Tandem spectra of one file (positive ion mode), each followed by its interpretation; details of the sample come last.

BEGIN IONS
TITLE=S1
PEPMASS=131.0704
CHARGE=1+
71.050 24 C4H7O+
71.930 9
85.029 5 C4H5O2+
85.065 26 C5H9O+
95.050 100 C6H7O+
103.055 5
107.951 8
113.060 61 C6H9O2+
125.961 16
131.070 16 C6H11O3+ (precursor)
END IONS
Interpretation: Likely formula C6H10O3 ([M+H]+, ion C6H11O3+). Estimated probability 0.93. RT = 4.9 min

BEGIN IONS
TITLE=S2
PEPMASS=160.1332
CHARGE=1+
71.050 25 C4H7O+
81.070 58 C6H9+
86.061 31 C4H8NO+
107.086 19 C8H11+
114.055 33
114.128 21 C7H16N+
124.076 35
130.123 76 C7H16NO+
142.123 100 C8H16NO+
160.133 78 C8H18NO2+ (precursor)
END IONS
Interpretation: Composition C8H18NO2+; not identified further. Estimated probability 1.00. RT = 4.9 min

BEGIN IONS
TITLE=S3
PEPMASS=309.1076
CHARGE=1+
126.091 1
133.050 1
133.076 3
155.010 1
177.066 100 C9H9N2O2+
205.098 1
279.135 4
291.096 1
291.135 2
309.105 12 C14H17N2O6+ (precursor)
END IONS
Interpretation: Ion formula probably C14H17N2O6+. Estimated probability 0.80. RT = 5.0 min

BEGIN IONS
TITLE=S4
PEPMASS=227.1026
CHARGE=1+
70.066 100 C4H8N+
82.066 31 C5H8N+
84.081 6 C5H10N+
98.060 7 C5H8NO+
112.076 44 C6H10NO+
114.055 32 C5H8NO2+
124.076 6 C7H10NO+
156.066 6 C7H10NO3+
185.092 8 C8H13N2O3+
227.103 28 C10H15N2O4+ (precursor)
END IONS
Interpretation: Composition C10H15N2O4+; not identified further. Class: Carboxylic acids and derivatives. Estimated probability 0.99. RT = 5.0 min

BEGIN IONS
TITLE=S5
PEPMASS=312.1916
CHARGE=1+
70.066 100 C4H8N+
72.081 5 C4H10N+
98.060 6 C5H8NO+
116.071 6 C5H10NO2+
126.055 5 C6H8NO2+
169.134 8 C9H17N2O+
197.128 8 C10H17N2O2+
213.123 23 C10H17N2O3+
215.139 47 C10H19N2O3+
312.192 39 C15H26N3O4+ (precursor)
END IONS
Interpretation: Likely formula C15H25N3O4 ([M+H]+, ion C15H26N3O4+). Estimated probability 1.00. RT = 5.0 min.
Chance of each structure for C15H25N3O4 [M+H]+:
- Pro-Pro-Val, CC(C)C(NC(=O)C1CCCN1C(=O)C1CCCN1)C(=O)O 39%
- Val-pro-pro, CC(C)C(N)C(=O)N1CCCC1C(=O)N1CCCC1C(=O)O 11%
- Pro-Val-Pro, CC(C)C(NC(=O)C1CCCN1)C(=O)N1CCCC1C(=O)O 7%
- not listed 43%

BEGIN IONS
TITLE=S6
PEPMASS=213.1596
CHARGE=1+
70.066 100 C4H8N+
72.082 33 C4H10N+
84.045 10 C4H6NO+
86.097 41 C5H12N+
98.061 34 C5H8NO+
115.050 13 C4H7N2O2+
116.071 52 C5H10NO2+
144.077 19
156.065 14
198.112 37
END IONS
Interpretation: Composition C11H21N2O2+; not identified further. Class: Carboxylic acids and derivatives. Estimated probability 0.99. RT = 5.0 min

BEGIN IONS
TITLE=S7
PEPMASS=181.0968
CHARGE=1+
110.060 35 C6H8NO+
121.040 22 C6H5N2O+
121.076 18 C7H9N2+
138.055 73 C7H8NO2+
139.098 54
149.035 18
153.066 37 C7H9N2O2+
163.086 40 C9H11N2O+
163.123 48
181.097 100 C9H13N2O2+ (precursor)
END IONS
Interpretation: Composition C9H13N2O2+; not identified further. Estimated probability 0.99. RT = 5.1 min

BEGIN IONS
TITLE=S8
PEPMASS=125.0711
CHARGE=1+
71.050 3
79.055 5
80.050 3
81.070 1
82.066 100 C5H8N+
83.050 6 C5H7O+
97.029 2
97.065 10
108.045 9 C6H6NO+
125.071 11 C6H9N2O+ (precursor)
END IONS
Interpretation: Composition C6H9N2O+; not identified further. Estimated probability 0.98. RT = 5.1 min

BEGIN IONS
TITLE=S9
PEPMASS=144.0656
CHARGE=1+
70.066 52 C4H8N+
71.050 100 C4H7O+
72.081 93 C4H10N+
74.061 58 C3H8NO+
86.097 87
90.092 69
100.040 38 C4H6NO2+
100.076 76 C5H10NO+
118.065 94
128.071 45
END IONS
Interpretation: Composition C6H10NO3+; not identified further. Possibly formed in the source. Estimated probability 1.00. RT = 5.1 min

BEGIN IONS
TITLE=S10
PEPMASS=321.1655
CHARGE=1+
84.045 3
96.045 6 C5H6NO+
98.060 7 C5H8NO+
109.029 3
126.055 16 C6H8NO2+
138.055 100 C7H8NO2+
144.066 18 C6H10NO3+
168.066 26 C8H10NO3+
186.076 30 C8H12NO4+
276.108 36 C11H18NO7+
END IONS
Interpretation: Composition C13H25N2O7+; not identified further. Class: Organooxygen compounds. Estimated probability 1.00. RT = 5.2 min

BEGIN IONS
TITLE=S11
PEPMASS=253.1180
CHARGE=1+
84.960 5
87.056 3 C3H7N2O+
120.081 100 C8H10N+
131.049 3 C9H7O+
144.081 3 C10H10N+
162.091 4 C10H12NO+
166.086 87 C9H12NO2+
207.113 21 C11H15N2O2+
235.107 7 C12H15N2O3+
253.118 22 C12H17N2O4+ (precursor)
END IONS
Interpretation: Formula C12H16N2O4, ion [M+H]+. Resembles Ser-phe (NC(CO)C(=O)NC(Cc1ccccc1)C(=O)O) but not peak for peak; possibly an isomer. Compound class: Organic acids and derivatives > Carboxylic acids and derivatives. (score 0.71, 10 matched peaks). RT = 5.2 min

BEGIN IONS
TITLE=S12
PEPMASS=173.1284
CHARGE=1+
70.066 4
72.045 3 C3H6NO+
72.081 18 C4H10N+
113.108 4 C6H13N2+
114.056 2
114.092 100 C6H12NO+ from *CCCCNC(C)=O
116.071 2
131.118 43 C6H15N2O+
149.940 3
173.128 9 C8H17N2O2+ (precursor)
END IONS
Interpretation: Putatively N-(4-acetamidobutyl)acetamide (C8H16N2O2, [M+H]+): CC(=O)NCCCCNC(C)=O. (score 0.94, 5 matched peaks). RT = 5.3 min

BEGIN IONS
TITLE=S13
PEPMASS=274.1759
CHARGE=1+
72.045 2
72.081 67 C4H10N+
98.060 4
114.055 8 C5H8NO2+
115.087 2
118.086 11 C5H12NO2+
129.102 100 C6H13N2O+
144.065 3
157.097 28 C7H13N2O2+
161.092 4 C6H13N2O3+
END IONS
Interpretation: Likely formula C12H23N3O4 ([M+H]+, ion C12H24N3O4+). Estimated probability 0.98. RT = 5.3 min.
Chance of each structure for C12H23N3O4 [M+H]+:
- Gly-Val-Val, CC(C)C(NC(=O)C(NC(=O)CN)C(C)C)C(=O)O 45%
- Val-Gly-Val, CC(C)C(N)C(=O)NCC(=O)NC(C(=O)O)C(C)C 5%
- not listed 50%

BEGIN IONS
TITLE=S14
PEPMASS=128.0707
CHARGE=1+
70.066 7 C4H8N+
71.050 100 C4H7O+
81.034 5 C5H5O+
82.037 18
82.066 19 C5H8N+
86.061 48 C4H8NO+
100.076 23 C5H10NO+
110.032 48
110.060 15 C6H8NO+
128.071 40 C6H10NO2+ (precursor)
END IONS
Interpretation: Composition C6H10NO2+; not identified further. Estimated probability 0.99. RT = 5.3 min

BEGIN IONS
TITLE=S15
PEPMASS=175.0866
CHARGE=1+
70.066 3
72.081 3
118.065 69 C8H8N+
130.065 57 C9H8N+
147.091 2
151.939 5
156.068 4
157.076 100 C10H9N2+
158.060 28 C10H8NO+
175.086 38 C10H11N2O+ (precursor)
END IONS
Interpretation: Composition C10H11N2O+; not identified further. Estimated probability 1.00. RT = 5.3 min

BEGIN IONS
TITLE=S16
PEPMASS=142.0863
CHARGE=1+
70.066 34 C4H8N+
80.050 3
84.045 4 C4H6NO+
84.081 11 C5H10N+
84.960 3
85.029 6 C4H5O2+
85.065 18 C5H9O+
98.060 100 C5H8NO+
102.092 6
126.055 5 C6H8NO2+
END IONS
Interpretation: Composition C7H12NO2+; not identified further. Estimated probability 1.00. RT = 5.3 min

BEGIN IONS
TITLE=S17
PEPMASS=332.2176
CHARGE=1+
72.081 54 C4H10N+
73.085 14
86.097 100 C5H12N+
87.100 39
88.076 15 C4H10NO+
89.108 9 C4H13N2+
185.165 34 C10H21N2O+
186.169 56
214.163 16
216.142 7
END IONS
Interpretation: Likely formula C15H29N3O5 ([M+H]+, ion C15H30N3O5+). Estimated probability 0.98. RT = 5.4 min

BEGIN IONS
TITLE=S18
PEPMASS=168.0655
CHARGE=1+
80.050 6 C5H6N+
81.034 4 C5H5O+
96.045 27 C5H6NO+
98.060 27 C5H8NO+
108.045 14 C6H6NO+
122.060 6
124.039 9
126.055 100 C6H8NO2+
138.055 33 C7H8NO2+
168.065 15 C8H10NO3+ (precursor)
END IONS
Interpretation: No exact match. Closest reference: N-acetylglucosamine, CC(O)=NC1C(O)OC(CO)C(O)C1O ([M+H-2H2O]+ 186.0761), shifted by -18.0106 (-H2O). 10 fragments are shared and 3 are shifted. That gives C8H10NO3+. The formula is firmer than the structure. RT = 5.4 min

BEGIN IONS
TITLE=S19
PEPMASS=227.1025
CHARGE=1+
70.066 100 C4H8N+
82.066 29 C5H8N+
84.081 6 C5H10N+
98.060 6 C5H8NO+
112.076 40 C6H10NO+
114.055 28 C5H8NO2+
125.071 7 C6H9N2O+
156.066 6 C7H10NO3+
185.092 7 C8H13N2O3+
227.103 27 C10H15N2O4+ (precursor)
END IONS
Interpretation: Composition C10H15N2O4+; not identified further. Class: Carboxylic acids and derivatives. Estimated probability 0.99. RT = 5.4 min

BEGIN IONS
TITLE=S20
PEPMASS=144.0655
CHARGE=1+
70.066 48 C4H8N+
71.050 100 C4H7O+
74.061 4 C3H8NO+
82.066 18 C5H8N+
86.097 13
100.040 6 C4H6NO2+
100.076 72 C5H10NO+
116.071 4 C5H10NO2+
118.065 17
128.071 35
END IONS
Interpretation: Composition C6H10NO3+; not identified further. Estimated probability 1.00. RT = 5.5 min

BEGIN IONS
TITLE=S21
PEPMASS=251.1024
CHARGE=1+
119.061 11 C7H7N2+
122.060 22 C7H8NO+
149.071 20 C8H9N2O+
150.055 48 C8H8NO2+
187.087 35 C11H11N2O+
191.082 14 C10H11N2O2+
192.066 22 C10H10NO3+
205.097 36 C11H13N2O2+
215.081 31 C12H11N2O2+
233.092 100 C12H13N2O3+
END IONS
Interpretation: Composition C12H15N2O4+; not identified further. Estimated probability 0.99. RT = 5.5 min

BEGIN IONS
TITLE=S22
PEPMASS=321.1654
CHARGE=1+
84.045 4
96.045 6 C5H6NO+
98.060 6 C5H8NO+
109.029 2
126.055 16 C6H8NO2+
138.055 100 C7H8NO2+
144.065 20 C6H10NO3+
168.065 28 C8H10NO3+
186.076 31 C8H12NO4+
276.108 43 C11H18NO7+
END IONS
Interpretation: Composition C13H25N2O7+; not identified further. Class: Organooxygen compounds. Estimated probability 1.00. RT = 5.6 min

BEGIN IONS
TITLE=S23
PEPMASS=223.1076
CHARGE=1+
103.055 2 C8H7+
120.081 100 C8H10N+ phenylalanine immonium
131.049 2 C9H7O+
149.060 2 C9H9O2+ from *C(Cc1ccccc1)C(=O)O
166.086 39 C9H12NO2+ from *NC(Cc1ccccc1)C(=O)O
177.102 14 C10H13N2O+
223.108 3 C11H15N2O3+ (precursor)
END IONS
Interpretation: Putatively Glycyl-L-phenylalanine (C11H14N2O3, [M+H]+): NCC(=O)NC(Cc1ccccc1)C(=O)O. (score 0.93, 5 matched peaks). RT = 5.6 min

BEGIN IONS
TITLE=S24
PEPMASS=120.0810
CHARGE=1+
74.061 4
79.022 3
91.055 3 C7H7+
92.050 7 C6H6N+
93.070 8 C7H9+
95.050 2
97.008 3
102.055 2
103.055 31 C8H7+
120.081 100 C8H10N+ (precursor)
END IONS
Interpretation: Composition C8H10N+; not identified further. Class: Organonitrogen compounds. Possibly formed in the source. Estimated probability 1.00. RT = 5.6 min

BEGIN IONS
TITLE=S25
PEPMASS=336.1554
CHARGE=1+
70.066 100 C4H8N+
71.069 31
127.087 9 C6H11N2O+
136.076 30 C8H10NO+
137.079 22
148.039 12 C8H6NO2+
173.092 80 C7H13N2O3+
174.096 57
250.123 9
277.119 8 C14H17N2O4+
END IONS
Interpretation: Likely formula C16H21N3O5 ([M+H]+, ion C16H22N3O5+). Estimated probability 0.96. RT = 5.7 min.
Chance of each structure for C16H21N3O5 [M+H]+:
- Tyr-Pro-Gly, NC(Cc1ccc(O)cc1)C(=O)N1CCCC1C(=O)NCC(=O)O 52%
- not listed 48%

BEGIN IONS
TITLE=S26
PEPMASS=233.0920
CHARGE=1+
96.045 6 C5H6NO+
158.084 8
171.092 12 C11H11N2+
173.071 98 C10H9N2O+
174.079 7
175.087 6 C10H11N2O+
187.087 100 C11H11N2O+
205.097 6 C11H13N2O2+
217.097 77
217.133 6
END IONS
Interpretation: Likely formula C12H12N2O3 ([M+H]+, ion C12H13N2O3+). Estimated probability 0.84. RT = 5.7 min

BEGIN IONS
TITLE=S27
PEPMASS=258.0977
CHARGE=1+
70.066 8 C4H8N+
72.045 21 C3H6NO+
96.045 20 C5H6NO+
114.055 87 C5H8NO2+
126.055 10 C6H8NO2+
126.066 6
138.055 100 C7H8NO2+
166.070 7
168.066 7 C8H10NO3+
178.069 7
END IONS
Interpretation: Composition C11H16NO6+; not identified further. Estimated probability 0.98. RT = 5.7 min.
Chance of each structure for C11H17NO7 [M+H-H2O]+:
- C=CC(=O)N(C(C)=O)C1C(O)OC(CO)C(O)C1O 25%
- CC(O)=NC1C2OCC(O2)C(O)C1OC(C)C(=O)O 3%
- not listed 72%

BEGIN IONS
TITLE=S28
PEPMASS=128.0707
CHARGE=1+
70.066 7 C4H8N+
71.050 100 C4H7O+
82.037 8
82.066 38 C5H8N+
86.061 41 C4H8NO+
100.076 29 C5H10NO+
110.032 19
111.027 11
111.044 7 C6H7O2+
128.070 36 C6H10NO2+ (precursor)
END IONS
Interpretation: Composition C6H10NO2+; not identified further. Estimated probability 0.99. RT = 5.7 min

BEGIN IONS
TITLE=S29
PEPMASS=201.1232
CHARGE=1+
70.066 27 C4H8N+
74.061 27 C3H8NO+
82.066 29 C5H8N+
86.061 5 C4H8NO+
86.097 11 C5H12N+
88.040 46 C3H6NO2+
98.060 6 C5H8NO+
112.076 7 C6H10NO+
114.055 23 C5H8NO2+
116.071 100 C5H10NO2+
END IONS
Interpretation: Composition C9H17N2O3+; not identified further. Estimated probability 0.99. RT = 5.8 min

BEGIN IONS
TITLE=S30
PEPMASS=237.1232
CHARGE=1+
103.055 2
120.081 100 C8H10N+
131.049 2
149.060 2
166.086 79 C9H12NO2+
177.066 3
191.118 6 C11H15N2O+
219.077 2
219.112 1
237.123 11 C12H17N2O3+ (precursor)
END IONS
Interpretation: Composition C12H17N2O3+; not identified further. Class: Carboxylic acids and derivatives. Estimated probability 1.00. RT = 5.8 min

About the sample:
Acquired on: Q Exactive
Study design: Streptomyces sp. 11-1-2, a potato scab pathogen, was cultured on two nutrient-rich agar media to profile its specialized metabolites, including the phytotoxins nigericin and geldanamycin. Extracts from strain cultures were compared with medium-only controls.
Sample: run type: medium control; medium: modified maltose-yeast extract-malt extract agar
Data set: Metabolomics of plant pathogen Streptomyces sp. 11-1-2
